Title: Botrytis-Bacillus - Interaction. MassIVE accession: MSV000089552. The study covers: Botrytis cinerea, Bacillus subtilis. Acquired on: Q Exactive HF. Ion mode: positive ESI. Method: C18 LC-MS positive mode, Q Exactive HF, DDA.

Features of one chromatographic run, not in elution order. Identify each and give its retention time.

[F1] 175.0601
major, > 15 %: [59.0497 [C3H7O+] 61.0291 [C2H5O2+] 71.0134 [C3H3O2+] 75.0447 [C3H7O2+] 87.0446 [C4H7O2+ loss of C3H4O3] 103.0393 [C4H7O3+ loss of C3H4O2] 115.0392 [C5H7O3+ loss of C2H4O2] 131.0341 [C5H7O4+ loss of C2H4O] 175.0601 [precursor]]
minor, ≤ 15 %: [55.0183 [C3H3O+] 69.0340 [C4H5O+] 91.0546 129.0700 147.0800]
Result: Ion formula C7H11O5+; adduct and structure open. Confidence 0.99. tR 26 s.

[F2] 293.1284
major, > 15 %: [181.0760 [C12H9N2+] 182.0840 [C12H10N2+•] 229.0494 233.0444 245.0445 247.1230 [C17H15N2+ loss of CH2O2] 263.1195 275.1175 [C18H15N2O+ loss of H2O]]
minor, ≤ 15 %: [120.0809 [C8H10N+] 149.0234 217.0494 231.0281 247.0589 275.0558]
Result: Ion formula C18H17N2O2+; adduct and structure open. Confidence 1.00. tR 145 s.

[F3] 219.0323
major, > 15 %: [101.0237 [C4H5O3+] 127.0391 [C6H7O3+ loss of C2H4O2S] 219.0322 [precursor]]
minor, ≤ 15 %: [101.0060 [C4H5OS+] 113.0058 [C5H5OS+] 131.0161 [C5H7O2S+ loss of C3H4O3] 139.0388 [C7H7O3+ loss of CH4O2S] 141.0006 [C6H5O2S+ loss of C2H6O3] 153.0550 [C8H9O3+ loss of H2O2S] 155.0162 [C7H7O2S+ loss of CH2O2 + H2O] 156.9951 [C6H5O3S+ loss of C2H6O2] 159.0114 [C6H7O3S+ loss of C2H4O2] 183.0111 [C8H7O3S+ loss of 2 H2O] 201.0220 [C8H9O4S+ loss of H2O]]
Result: Ion formula probably C8H11O5S+. Confidence 0.82. tR 23 s.

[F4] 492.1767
major, > 15 %: [74.0970 [C4H12N+] 221.8674 291.0743 [C14H13NO6+•] 299.1023 [C16H15N2O4+] 309.0868 [C17H13N2O4+] 327.0963 474.1662 [C26H24N3O6+ loss of H2O]]
minor, ≤ 15 %: [213.0652 227.0810 251.0817 [C15H11N2O2+] 255.0757 263.0814 [C16H11N2O2+] 281.0915 428.1627 [C25H22N3O4+ loss of CH2O2 + H2O]]
Result: Likely formula C26H25N3O7 ([M+H]+, ion C26H26N3O7+). Class: Carboxylic acids and derivatives. Confidence 0.97. tR 252 s.

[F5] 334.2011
major, > 15 %: [120.0810 [C8H10N+] 123.1169 166.0864 [C9H12NO2+]]
minor, ≤ 15 %: [68.9788 74.0973 81.0705 [C6H9+] 83.0860 [C6H11+] 85.9867 89.9996 91.0549 [C7H7+] 103.0552 133.1018 [C10H13+] 187.1331 288.1962 [C18H26NO2+ loss of CH2O2]]
Result: Level 3: related to the [M+H]+ ion of 3-hydroxyundecanoyl phenylalanine, CCCCCCCCC(O)CC(=O)NC(Cc1ccccc1)C(=O)O, with -CH4 (-16.0313 Da). That gives C19H27NO4 ([M+H]+). The formula is firmer than the structure. tR 252 s.

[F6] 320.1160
major, > 15 %: [97.0289 [C5H5O2+] 144.0478 [C6H10NOS+] 320.1154 [precursor]]
minor, ≤ 15 %: [69.0341 [C4H5O+] 71.0498 81.0339 85.0654 99.0444 111.0442 126.0373 127.0393 [C6H7O3+] 194.0809 224.9186 288.0899 [C12H18NO5S+ loss of CH4O]]
Result: C13H22NO6S+ fits the precursor and fragments; [M+H]+ of C13H21NO6S. Structure not assigned. tR 19 s.

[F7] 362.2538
major, > 15 %: [67.0550 [C5H7+] 76.0399 [C2H6NO2+] 81.0706 [C6H9+] 95.0860 [C7H11+] 107.0857 [C8H11+] 109.1014 [C8H13+] 121.1011 [C9H13+] 123.1168 [C9H15+] 135.1169 [C10H15+] 219.8148 233.1895 251.2003 [C16H27O2+]]
minor, ≤ 15 %: [81.0338 [C5H5O+] 215.1789 [C16H23+]]
Result: Likely formula C18H35NO6 ([M+H]+, ion C18H36NO6+). Class: Carboxylic acids and derivatives. Confidence 0.94. tR 178 s.
Possible structures for C18H35NO6 [M+H]+ (probability): O=C(O)CNC(=O)CCCCCCCC(O)C(O)CCCCCCO (in silico) (16%) | none of these (84%)

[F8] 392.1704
major, > 15 %: [73.0290 [C3H5O2+] 143.0492 [C10H7O+] 189.0546 [C11H9O3+] 261.0762 [C14H13O5+]]
minor, ≤ 15 %: [105.0333 [C7H5O+] 117.0706 [C9H9+] 120.0809 [C8H10N+] 133.0652 [C9H9O+] 141.0697 [C11H9+] 145.0641 157.0656 [C11H9O+] 169.0650 [C12H9O+] 201.0549 [C12H9O3+] 224.9487]
Result: Ion formula C20H26NO7+; adduct and structure open. Confidence 0.98. tR 225 s.

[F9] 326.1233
major, > 15 %: [150.0550 [C8H8NO2+] 294.0959 326.1230 [precursor]]
minor, ≤ 15 %: [55.9350 97.0288 [C5H5O2+] 116.1385 127.0392 [C6H7O3+] 146.0960 [C10H12N+] 150.0763 [C5H12NO4+] 280.1187 [C14H18NO5+ loss of CH2O2] 297.3494]
Result: Ion formula C15H20NO7+; adduct and structure open. Confidence 0.98. tR 26 s.

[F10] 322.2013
major, > 15 %: [120.0810 [C8H10N+] 166.0862 [C9H12NO2+]]
minor, ≤ 15 %: [69.0703 [C5H9+] 93.0699 95.0858 121.1010 131.0492 148.1114 149.0596 149.1147 176.1066 177.1103 283.0297 299.0615]
Result: Likely formula C18H27NO4 ([M+H]+, ion C18H28NO4+). Class: Carboxylic acids and derivatives. Confidence 0.99. tR 229 s.

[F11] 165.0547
major, > 15 %: [95.0132 [C5H3O2+ loss of C4H6O] 119.0494 [C8H7O+ loss of CH2O2] 147.0441 [C9H7O2+ loss of H2O]]
minor, ≤ 15 %: [82.9423 91.0546 [C7H7+ loss of C2H2O3] 95.0493 118.9631 123.0445 137.0597 141.9785 165.0545 [precursor]]
Result: Ion formula C9H9O3+; adduct and structure open. Class: Cinnamic acids and derivatives. Confidence 1.00. tR 123 s.

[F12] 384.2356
major, > 15 %: [72.0815 [C4H10N+] 86.0969 [C5H12N+] 126.0550 [C6H8NO2+] 225.1227 384.2376 [precursor]]
minor, ≤ 15 %: [93.0704 [C7H9+] 99.9508 132.1022 [C6H14NO2+] 154.0497 [C7H8NO3+] 223.2370 223.2611]
Result: Likely formula C18H35NO6 ([M+Na]+, ion C18H35NNaO6+). Class: Carboxylic acids and derivatives. Another ion of the same compound would help confirm this. Confidence 0.92. tR 180 s.

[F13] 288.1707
major, > 15 %: [70.0655 [C4H8N+] 82.0655 [C5H8N+] 96.0809 [C6H10N+] 146.0962 [C10H12N+] 179.1180 [C10H15N2O+] 207.1128 [C11H15N2O2+ loss of C5H7N] 288.1702 [precursor]]
minor, ≤ 15 %: [102.0736 121.0639 134.0964 [C9H12N+] 148.1122 [C10H14N+] 179.0814 [C9H11N2O2+] 243.1488 [C15H19N2O+ loss of CH3NO]]
Result: Ion formula C16H22N3O2+; adduct and structure open. Confidence 0.95. tR 136 s.

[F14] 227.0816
major, > 15 %: [86.0606 86.0970 97.1015 125.0961 185.0709 [C11H9N2O+ loss of C2H2O] 213.0664 [C12H9N2O2+ loss of CH2] 227.0821 [precursor]]
minor, ≤ 15 %: [55.0550 67.0548 [C5H7+] 69.0705 107.0859 114.0551 114.0916 154.1581]
Result: Likely formula C13H10N2O2 ([M+H]+, ion C13H11N2O2+). Confidence 0.97. tR 154 s.
Possible structures for C13H10N2O2 [M+H]+ (probability): methyl 9H-pyrido[3,4-b]indole-3-carboxylate, COC(=O)c1cc2c(cn1)[nH]c1ccccc12 (49%) | COC(=O)c1nccc2c1[nH]c1ccccc12 (23%) | none of these (28%)

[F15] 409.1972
major, > 15 %: [86.0972 [C5H12N+] 136.0757 [C8H10NO+] 223.9663]
minor, ≤ 15 %: [74.0972 [C4H12N+] 86.1022 105.0409 115.0394 [C5H7O3+] 226.0818 232.0957 250.1073 [C13H16NO4+] 297.1452 [C14H21N2O5+]]
Result: Likely formula C20H28N2O7 ([M+H]+, ion C20H29N2O7+). Class: Carboxylic acids and derivatives. Confidence 0.96. tR 172 s.

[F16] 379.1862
major, > 15 %: [72.0814 [C4H10N+] 120.0810 [C8H10N+] 219.8154]
minor, ≤ 15 %: [115.0388 [C5H7O3+] 166.0854 186.1121 [C9H16NO3+] 216.1012 219.7884 234.1116 235.9809 335.1493 [C18H23O6+ loss of CH4N2]]
Result: Likely formula C19H26N2O6 ([M+H]+, ion C19H27N2O6+). Class: Carboxylic acids and derivatives. Confidence 0.98. tR 182 s.
Possible structures for C19H26N2O6 [M+H]+ (probability): CC(C)C(NC(=O)C(Cc1ccccc1)NC(=O)CCCC(=O)O)C(=O)O (in silico) (12%) | none of these (88%)

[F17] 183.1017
major, > 15 %: [67.0549 [C5H7+] 81.0704 [C6H9+] 93.0703 [C7H9+ loss of C3H6O3] 95.0859 [C7H11+ loss of C3H4O3] 109.1014 [C8H13+ loss of C2H2O3] 119.0857 [C9H11+ loss of CH2O2 + H2O] 137.0961 [C9H13O+ loss of CH2O2]]
minor, ≤ 15 %: [79.0547 [C6H7+] 105.0701 [C8H9+ loss of C2H6O3] 113.9638 121.1017 131.9747 155.9748 165.0910]
Result: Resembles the [M+H-H2O]+ spectrum of Azelaic acid (O=C(O)CCCCCCCC(=O)O, m/z 171.1016); the precursor differs by +C. That gives C10H15O3+. The link is tentative. tR 250 s.

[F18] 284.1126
major, > 15 %: [134.0601 [C8H8NO+] 152.0706 [C8H10NO2+]]
minor, ≤ 15 %: [130.0654 [C9H8N+] 210.8071 266.1011 269.9778 284.1115 [precursor]]
Result: Likely formula C13H17NO6 ([M+H]+, ion C13H18NO6+). Confidence 0.75. tR 27 s.

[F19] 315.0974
major, > 15 %: [86.0969 132.1017 195.0917 [C13H11N2+] 223.0867 [C14H11N2O+ loss of C2H4O4] 241.0610 [C13H9N2O3+ loss of C3H6O2] 241.0970 [C14H13N2O2+ loss of C2H2O3] 297.0869 [C16H13N2O4+ loss of H2O]]
minor, ≤ 15 %: [155.0602 [C10H7N2+] 156.1019 169.0758 [C11H9N2+] 213.0658 [C12H9N2O2+] 225.1014 242.0802 269.0909]
Result: Likely formula C16H14N2O5 ([M+H]+, ion C16H15N2O5+). Confidence 0.98. tR 210 s.

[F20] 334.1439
major, > 15 %: [91.0548 [C7H7+] 103.0545 [C8H7+] 156.0807 [C11H10N+] 168.0807 [C12H10N+] 185.0835 [C12H11NO+•] 260.1439 [C19H18N+ loss of C2H2O3] 270.1273 [C20H16N+ loss of CH2O2 + H2O] 288.1384 [C20H18NO+ loss of CH2O2] 334.1433 [precursor]]
minor, ≤ 15 %: [105.0701 [C8H9+] 107.0494 [C7H7O+] 131.0492 [C9H7O+] 169.0887 [C12H11N+•] 197.0831 [C13H11NO+•]]
Result: Ion formula C21H20NO3+; adduct and structure open. Confidence 1.00. tR 255 s.

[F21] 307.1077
major, > 15 %: [233.0701 234.0790 [C15H10N2O+•] 247.0868 [C16H11N2O+ loss of C2H4O2] 307.1079 [precursor]]
minor, ≤ 15 %: [86.0968 120.0802 [C8H10N+] 224.8190 248.0941 [C16H12N2O+•] 259.0848 261.1009 271.0864 [C18H11N2O+ loss of 2 H2O] 276.0887 277.0973 [C17H13N2O2+ loss of CH2O] 289.0966]
Result: Likely formula C18H14N2O3 ([M+H]+, ion C18H15N2O3+). Confidence 0.93. tR 201 s.

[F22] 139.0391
major, > 15 %: [95.0496 [C6H7O+ loss of CO2] 121.0286 [C7H5O2+ loss of H2O] 139.0392 [precursor]]
minor, ≤ 15 %: [53.0392 [C4H5+ loss of C3H2O3] 65.0391 67.0548 69.0342 93.0337 93.0701 94.0657 97.0652 105.0449 111.0443 [C6H7O2+ loss of CO] 115.9704]
Result: Likely formula C7H6O3 ([M+H]+, ion C7H7O3+). Class: Benzene and substituted derivatives. Confidence 0.97. tR 50 s.
Possible structures for C7H6O3 [M+H]+ (probability): 4-Hydroxybenzoic acid, O=C(O)c1ccc(O)cc1 (40%) | 3-hydroxybenzoic acid, O=C(O)c1cccc(O)c1 (12%) | Salicylic acid, O=C(O)c1ccccc1O (3%) | none of these (45%)

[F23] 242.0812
major, > 15 %: [196.0758 [C13H10NO+ loss of CH2O2] 218.7966 224.0706 [C14H10NO2+ loss of H2O]]
minor, ≤ 15 %: [51.0701 52.9484 55.0387 78.8854 86.0969 100.0396 187.0164 218.7691 242.0806 [precursor]]
Result: Likely formula C14H11NO3 ([M+H]+, ion C14H12NO3+). Confidence 0.95. tR 136 s.
Possible structures for C14H11NO3 [M+H]+ (probability): 2-(2-formylanilino)benzoic acid, O=Cc1ccccc1Nc1ccccc1C(=O)O (48%) | 2-(10H-phenoxazin-1-yl)acetic acid, O=C(O)Cc1cccc2c1Nc1ccccc1O2 (3%) | none of these (49%)

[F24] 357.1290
major, > 15 %: [97.0291 [C5H5O2+] 135.0555 [C7H7N2O+] 163.0502 [C8H7N2O2+] 307.0918 339.1189 [C15H19N2O7+ loss of H2O]]
minor, ≤ 15 %: [69.0340 [C4H5O+] 71.0497 [C4H7O+] 85.0653 91.0578 107.0609 [C6H7N2+] 127.0390 [C6H7O3+] 221.9144 311.1230 357.1261 [precursor]]
Result: Ion formula probably C15H21N2O8+. Confidence 0.82. tR 25 s.

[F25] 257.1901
major, > 15 %: [67.0546 [C5H7+] 81.0703 [C6H9+] 117.0700 [C9H9+] 129.0699 [C10H9+] 131.0857 [C10H11+] 145.1013 [C11H13+] 157.1017 [C12H13+] 159.1167 [C12H15+ loss of C6H10O] 171.1167 [C13H15+ loss of C5H10O] 173.1324 [C13H17+ loss of C5H8O] 183.1168 [C14H15+ loss of C4H10O] 222.8235 239.1790 [C18H23+ loss of H2O] 257.1914 [precursor]]
Result: Ion formula C18H25O+; adduct and structure open. Confidence 1.00. tR 245 s.

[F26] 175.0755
major, > 15 %: [129.0700 [C10H9+ loss of CH2O2] 131.0858 [C10H11+ loss of CO2] 147.0805 [C10H11O+ loss of CO] 157.0648 [C11H9O+ loss of H2O] 175.0756 [precursor]]
minor, ≤ 15 %: [55.9351 91.0545 [C7H7+ loss of C4H4O2] 105.0698 [C8H9+ loss of C3H2O2] 119.0856 [C9H11+ loss of C2O2] 128.0624 133.1016]
Result: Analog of 6-Methylcoumarin (Cc1ccc2oc(=O)ccc2c1); mass difference +14.0157, +CH2. Formula C11H10O2, [M+H]+. Reads as one more CH2 (methylated form or homolog). The scaffold is a hypothesis. tR 211 s.

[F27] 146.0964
major, > 15 %: [118.0653 [C8H8N+ loss of C2H4] 118.0861 131.0727 [C9H9N+•] 146.0964 [precursor]]
minor, ≤ 15 %: [55.9350 117.0570 [C8H7N+•] 123.9640 139.9279]
Result: Ion formula C10H12N+; adduct and structure open. Confidence 1.00. tR 235 s.
Possible structures for C10H11N [M+H]+ (probability): 3-ethyl-1H-indole, CCc1c[nH]c2ccccc12 (24%) | none of these (76%)

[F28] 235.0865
major, > 15 %: [235.0865 [precursor]]
minor, ≤ 15 %: [57.0704 69.0339 [C4H5O+] 73.0015 174.9662 179.1061 193.0495 206.0843 [C14H10N2+•] 207.0917 [C14H11N2+ loss of CO] 209.0072 217.0505 217.1049]
Result: Ion formula C15H11N2O+; adduct and structure open. Confidence 1.00. tR 153 s.
